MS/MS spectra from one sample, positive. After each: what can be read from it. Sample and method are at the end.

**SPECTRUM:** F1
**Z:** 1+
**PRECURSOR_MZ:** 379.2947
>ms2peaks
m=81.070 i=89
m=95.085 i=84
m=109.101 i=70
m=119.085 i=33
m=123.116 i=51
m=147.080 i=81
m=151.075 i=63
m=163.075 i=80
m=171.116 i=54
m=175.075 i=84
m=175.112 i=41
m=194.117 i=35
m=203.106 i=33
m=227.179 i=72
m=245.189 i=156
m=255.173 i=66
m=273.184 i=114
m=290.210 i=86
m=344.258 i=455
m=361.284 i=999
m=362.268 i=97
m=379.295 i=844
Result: C22H39N2O3+; most likely C22H38N2O3 as [M+H]+. No structure assigned. Eluted at 219 s.
Peak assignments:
m/z 81.070 C6H9+
m/z 95.085 C7H11+
m/z 109.101 C8H13+
m/z 123.116 C9H15+
m/z 147.080 C10H11O+
m/z 151.075 C9H11O2+
m/z 163.075 C10H11O2+
m/z 171.116 C13H15+
m/z 175.075 C11H11O2+
m/z 175.112 C12H15O+
m/z 245.189 C17H25O+
m/z 290.210 C18H28NO2+ (loss of C4H11NO)
m/z 344.258 C22H34NO2+ (loss of H2O + NH3)
m/z 361.284 C22H37N2O2+ (loss of H2O)
m/z 362.268 C22H36NO3+ (loss of NH3)
m/z 379.295 precursor

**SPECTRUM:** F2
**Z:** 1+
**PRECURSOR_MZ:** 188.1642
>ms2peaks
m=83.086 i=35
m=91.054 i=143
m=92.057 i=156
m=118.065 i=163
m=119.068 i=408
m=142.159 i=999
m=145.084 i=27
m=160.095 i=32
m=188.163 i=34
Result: C10H22NO2+; most likely C10H21NO2 as [M+H]+. No structure assigned. Class: Carboxylic acids and derivatives. Eluted at 164 s.
Possible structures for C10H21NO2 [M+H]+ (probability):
2-Aminodecanoic acid, CCCCCCCCC(N)C(=O)O 0.43
2-amino-8-methylnonanoic acid, CC(C)CCCCCC(N)C(=O)O 0.03
other 0.54
Peak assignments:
m/z 91.054 C7H7+ (loss of C3H15NO2)
m/z 142.159 C9H20N+ (loss of CH2O2)
m/z 188.163 precursor

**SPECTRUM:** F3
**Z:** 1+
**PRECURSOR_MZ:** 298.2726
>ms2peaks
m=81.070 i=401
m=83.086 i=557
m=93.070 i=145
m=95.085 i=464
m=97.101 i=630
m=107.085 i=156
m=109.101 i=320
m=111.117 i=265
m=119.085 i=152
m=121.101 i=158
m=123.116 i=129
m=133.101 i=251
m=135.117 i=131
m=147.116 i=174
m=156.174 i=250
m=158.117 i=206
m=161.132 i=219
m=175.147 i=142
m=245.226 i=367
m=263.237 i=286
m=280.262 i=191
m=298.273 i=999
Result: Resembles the [M+H]+ spectrum of FA 18:2 (m/z 281.2475); the precursor differs by +H3N. That gives C18H36NO2+. Suggests ammonia added, most simply the ammonium adduct of the same compound. The link is tentative. Eluted at 235 s.
Peak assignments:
m/z 81.070 C6H9+
m/z 83.086 C6H11+
m/z 93.070 C7H9+
m/z 95.085 C7H11+
m/z 97.101 C7H13+
m/z 107.085 C8H11+
m/z 109.101 C8H13+
m/z 111.117 C8H15+
m/z 119.085 C9H11+
m/z 121.101 C9H13+
m/z 123.116 C9H15+
m/z 133.101 C10H13+
m/z 135.117 C10H15+
m/z 147.116 C11H15+
m/z 156.174 C10H22N+
m/z 161.132 C12H17+
m/z 245.226 C18H29+ (loss of 2 H2O + NH3)
m/z 263.237 C18H31O+ (loss of H2O + NH3)
m/z 280.262 C18H34NO+ (loss of H2O)
m/z 298.273 precursor

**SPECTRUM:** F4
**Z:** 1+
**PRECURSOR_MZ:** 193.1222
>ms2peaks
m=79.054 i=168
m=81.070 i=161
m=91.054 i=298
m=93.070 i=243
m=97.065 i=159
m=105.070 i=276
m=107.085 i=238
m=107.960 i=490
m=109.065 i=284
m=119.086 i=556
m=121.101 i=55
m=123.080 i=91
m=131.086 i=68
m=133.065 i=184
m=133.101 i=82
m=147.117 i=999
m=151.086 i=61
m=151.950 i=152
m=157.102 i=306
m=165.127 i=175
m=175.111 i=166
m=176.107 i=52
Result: The ion is C12H17O2+. Eluted at 185 s.
Possible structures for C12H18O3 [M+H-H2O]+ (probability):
Jasmonic acid, CCC=CCC1C(=O)CCC1CC(=O)O 0.14
other 0.86
Peak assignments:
m/z 79.054 C6H7+
m/z 81.070 C6H9+
m/z 91.054 C7H7+
m/z 93.070 C7H9+
m/z 97.065 C6H9O+ (loss of C6H8O)
m/z 105.070 C8H9+ (loss of C4H8O2)
m/z 107.085 C8H11+ (loss of C4H6O2)
m/z 109.065 C7H9O+ (loss of C5H8O)
m/z 119.086 C9H11+ (loss of C3H6O2)
m/z 121.101 C9H13+ (loss of C3H4O2)
m/z 123.080 C8H11O+ (loss of C4H6O)
m/z 131.086 C10H11+ (loss of C2H6O2)
m/z 133.065 C9H9O+ (loss of C3H8O)
m/z 133.101 C10H13+ (loss of C2H4O2)
m/z 147.117 C11H15+ (loss of CH2O2)
m/z 157.102 C12H13+ (loss of 2 H2O)
m/z 165.127 C11H17O+ (loss of CO)
m/z 175.111 C12H15O+ (loss of H2O)

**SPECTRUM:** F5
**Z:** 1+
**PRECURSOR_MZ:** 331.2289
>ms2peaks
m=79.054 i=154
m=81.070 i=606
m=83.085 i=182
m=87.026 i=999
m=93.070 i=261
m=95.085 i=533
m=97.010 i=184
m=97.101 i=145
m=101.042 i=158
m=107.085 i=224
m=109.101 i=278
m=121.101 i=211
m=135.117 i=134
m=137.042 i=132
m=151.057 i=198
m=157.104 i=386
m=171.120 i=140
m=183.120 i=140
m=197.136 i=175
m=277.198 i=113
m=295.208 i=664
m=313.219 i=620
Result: Best formula C18H34O3S as [M+H]+; not identified further. Eluted at 305 s.
Peak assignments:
m/z 79.054 C6H7+
m/z 81.070 C6H9+
m/z 83.085 C6H11+
m/z 87.026 C4H7S+
m/z 93.070 C7H9+
m/z 95.085 C7H11+
m/z 97.010 C5H5S+
m/z 97.101 C7H13+
m/z 101.042 C5H9S+
m/z 107.085 C8H11+
m/z 109.101 C8H13+
m/z 121.101 C9H13+
m/z 135.117 C10H15+
m/z 137.042 C8H9S+
m/z 151.057 C9H11S+
m/z 157.104 C9H17S+
m/z 171.120 C10H19S+
m/z 183.120 C11H19S+
m/z 197.136 C12H21S+
m/z 277.198 C18H29S+ (loss of 3 H2O)
m/z 295.208 C18H31OS+ (loss of 2 H2O)
m/z 313.219 C18H33O2S+ (loss of H2O)

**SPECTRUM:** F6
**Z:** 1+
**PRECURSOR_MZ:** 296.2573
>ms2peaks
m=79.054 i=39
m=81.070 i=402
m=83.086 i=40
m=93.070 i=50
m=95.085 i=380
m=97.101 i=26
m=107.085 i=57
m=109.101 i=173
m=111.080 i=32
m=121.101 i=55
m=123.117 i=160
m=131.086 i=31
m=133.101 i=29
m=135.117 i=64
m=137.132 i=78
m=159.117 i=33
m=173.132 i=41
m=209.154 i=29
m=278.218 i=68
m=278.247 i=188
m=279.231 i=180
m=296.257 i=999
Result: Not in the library, but it fragments like FA 18:3 offset by +17.0265 = +H3N. That gives C18H34NO2+. Likely change: ammonia added, most simply the ammonium adduct of the same compound. The link is tentative. Eluted at 223 s.
Peak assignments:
m/z 79.054 C6H7+
m/z 81.070 C6H9+
m/z 83.086 C6H11+
m/z 93.070 C7H9+
m/z 95.085 C7H11+
m/z 97.101 C7H13+
m/z 107.085 C8H11+
m/z 109.101 C8H13+
m/z 121.101 C9H13+
m/z 123.117 C9H15+
m/z 131.086 C10H11+
m/z 133.101 C10H13+
m/z 135.117 C10H15+
m/z 137.132 C10H17+
m/z 159.117 C12H15+
m/z 209.154 C13H21O2+ (loss of C5H13N)
m/z 278.247 C18H32NO+ (loss of H2O)
m/z 279.231 C18H31O2+ (loss of NH3)
m/z 296.257 precursor

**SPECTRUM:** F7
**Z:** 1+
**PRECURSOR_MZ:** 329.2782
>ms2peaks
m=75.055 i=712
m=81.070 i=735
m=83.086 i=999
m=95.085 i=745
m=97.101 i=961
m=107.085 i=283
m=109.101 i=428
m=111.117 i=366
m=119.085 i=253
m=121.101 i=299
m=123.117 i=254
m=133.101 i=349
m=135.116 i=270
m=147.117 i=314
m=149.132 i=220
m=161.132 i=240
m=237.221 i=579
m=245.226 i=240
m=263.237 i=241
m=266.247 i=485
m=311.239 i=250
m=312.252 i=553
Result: Ion formula probably C18H37N2O3+. Eluted at 304 s.
Peak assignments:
m/z 75.055 C2H7N2O+
m/z 81.070 C6H9+
m/z 83.086 C6H11+
m/z 95.085 C7H11+
m/z 97.101 C7H13+
m/z 107.085 C8H11+
m/z 109.101 C8H13+
m/z 111.117 C8H15+
m/z 119.085 C9H11+
m/z 121.101 C9H13+
m/z 123.117 C9H15+
m/z 133.101 C10H13+
m/z 135.116 C10H15+
m/z 147.117 C11H15+
m/z 149.132 C11H17+
m/z 161.132 C12H17+
m/z 237.221 C16H29O+ (loss of C2H8N2O2)
m/z 266.247 C17H32NO+ (loss of CH5NO2)
m/z 312.252 C18H34NO3+ (loss of NH3)

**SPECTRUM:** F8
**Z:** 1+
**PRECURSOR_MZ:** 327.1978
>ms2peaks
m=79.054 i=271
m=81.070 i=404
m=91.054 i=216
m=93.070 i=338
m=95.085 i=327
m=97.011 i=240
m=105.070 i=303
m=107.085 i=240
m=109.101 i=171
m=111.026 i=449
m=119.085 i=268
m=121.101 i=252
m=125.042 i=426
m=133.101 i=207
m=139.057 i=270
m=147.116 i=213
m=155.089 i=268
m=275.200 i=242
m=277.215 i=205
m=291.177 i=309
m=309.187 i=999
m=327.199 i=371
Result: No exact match. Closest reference: FA 18:2;O3 ([M+H-H2O]+ 311.2217), shifted by +15.9772 (+S -O). Ion formula C18H31O3S+. Treat the relationship as a lead only. Eluted at 256 s.
Peak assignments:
m/z 79.054 C6H7+
m/z 81.070 C6H9+
m/z 91.054 C7H7+
m/z 93.070 C7H9+
m/z 95.085 C7H11+
m/z 105.070 C8H9+
m/z 107.085 C8H11+
m/z 109.101 C8H13+
m/z 111.026 C6H7S+
m/z 119.085 C9H11+
m/z 121.101 C9H13+
m/z 125.042 C7H9S+
m/z 133.101 C10H13+
m/z 139.057 C8H11S+
m/z 147.116 C11H15+
m/z 275.200 C18H27O2+ (loss of H4OS)
m/z 291.177 C18H27OS+ (loss of 2 H2O)
m/z 309.187 C18H29O2S+ (loss of H2O)
m/z 327.199 precursor

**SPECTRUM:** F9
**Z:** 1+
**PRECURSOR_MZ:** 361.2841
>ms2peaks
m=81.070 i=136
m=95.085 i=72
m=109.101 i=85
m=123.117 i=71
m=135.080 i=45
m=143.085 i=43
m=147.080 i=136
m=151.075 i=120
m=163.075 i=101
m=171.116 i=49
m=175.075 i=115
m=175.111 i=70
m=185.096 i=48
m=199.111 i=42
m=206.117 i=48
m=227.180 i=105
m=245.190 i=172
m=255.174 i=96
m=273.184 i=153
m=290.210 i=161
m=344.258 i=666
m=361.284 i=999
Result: The ion is C22H37N2O2+. Eluted at 221 s.
Peak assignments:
m/z 81.070 C6H9+
m/z 95.085 C7H11+
m/z 109.101 C8H13+
m/z 123.117 C9H15+
m/z 135.080 C9H11O+
m/z 143.085 C11H11+
m/z 147.080 C10H11O+
m/z 151.075 C9H11O2+
m/z 163.075 C10H11O2+
m/z 171.116 C13H15+
m/z 175.075 C11H11O2+
m/z 175.111 C12H15O+
m/z 185.096 C13H13O+
m/z 206.117 C12H16NO2+
m/z 227.180 C17H23+
m/z 245.190 C17H25O+
m/z 273.184 C18H25O2+ (loss of C4H12N2)
m/z 290.210 C18H28NO2+ (loss of C4H9N)
m/z 344.258 C22H34NO2+ (loss of NH3)
m/z 361.284 precursor

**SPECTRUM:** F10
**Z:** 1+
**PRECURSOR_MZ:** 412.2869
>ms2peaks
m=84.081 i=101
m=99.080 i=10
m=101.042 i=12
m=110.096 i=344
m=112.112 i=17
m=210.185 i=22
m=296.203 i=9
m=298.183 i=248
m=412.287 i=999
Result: Ion C23H42NO3S+; neutral C23H41NO3S, RDBE 4; structure open. Eluted at 233 s.
Peak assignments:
m/z 84.081 C5H10N+
m/z 110.096 C7H12N+
m/z 112.112 C7H14N+
m/z 210.185 C13H24NO+
m/z 298.183 C16H28NO2S+
m/z 412.287 precursor

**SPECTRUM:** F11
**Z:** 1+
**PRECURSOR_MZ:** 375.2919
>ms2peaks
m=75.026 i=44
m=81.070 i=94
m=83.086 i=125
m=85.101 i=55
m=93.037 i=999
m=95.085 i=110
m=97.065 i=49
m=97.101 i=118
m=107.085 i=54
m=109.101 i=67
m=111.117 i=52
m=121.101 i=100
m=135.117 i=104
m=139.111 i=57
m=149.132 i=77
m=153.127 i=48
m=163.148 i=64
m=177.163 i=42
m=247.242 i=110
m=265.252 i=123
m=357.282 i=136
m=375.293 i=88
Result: Formula C21H42O3S ([M+H]+), rings plus double bonds: 1. No structure assigned. Eluted at 330 s.
Peak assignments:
m/z 75.026 C3H7S+
m/z 81.070 C6H9+
m/z 83.086 C6H11+
m/z 85.101 C6H13+
m/z 93.037 C3H9OS+
m/z 95.085 C7H11+
m/z 97.065 C6H9O+
m/z 97.101 C7H13+
m/z 107.085 C8H11+
m/z 109.101 C8H13+
m/z 111.117 C8H15+
m/z 121.101 C9H13+
m/z 135.117 C10H15+
m/z 139.111 C9H15O+
m/z 149.132 C11H17+
m/z 153.127 C10H17O+
m/z 163.148 C12H19+
m/z 177.163 C13H21+
m/z 247.242 C18H31+
m/z 265.252 C18H33O+
m/z 357.282 C21H41O2S+ (loss of H2O)
m/z 375.293 precursor

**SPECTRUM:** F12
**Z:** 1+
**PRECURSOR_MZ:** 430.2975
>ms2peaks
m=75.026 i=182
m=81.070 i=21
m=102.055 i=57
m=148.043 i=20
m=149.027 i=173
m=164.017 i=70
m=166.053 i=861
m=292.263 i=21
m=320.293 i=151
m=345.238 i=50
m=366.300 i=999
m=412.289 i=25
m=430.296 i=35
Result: C23H44NO4S+; most likely C23H43NO4S as [M+H]+. No structure assigned. Eluted at 337 s.
Peak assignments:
m/z 75.026 C3H7S+
m/z 102.055 C4H8NO2+
m/z 149.027 C5H9O3S+
m/z 164.017 C8H6NOS+
m/z 166.053 C5H12NO3S+
m/z 320.293 C21H38NO+
m/z 366.300 C22H40NO3+ (loss of CH4OS)
m/z 430.296 precursor

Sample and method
Source: Homo sapiens
MS platform: Q Exactive
Study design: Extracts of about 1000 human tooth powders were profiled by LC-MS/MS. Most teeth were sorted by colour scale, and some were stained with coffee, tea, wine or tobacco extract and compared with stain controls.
Sample: material: tooth powder; method: C18 reverse phase, ESI positive, Q Exactive; clinical group: no disease reported; extract: methanol-water (1:1)
Title: phase2 1000 teeth
Repository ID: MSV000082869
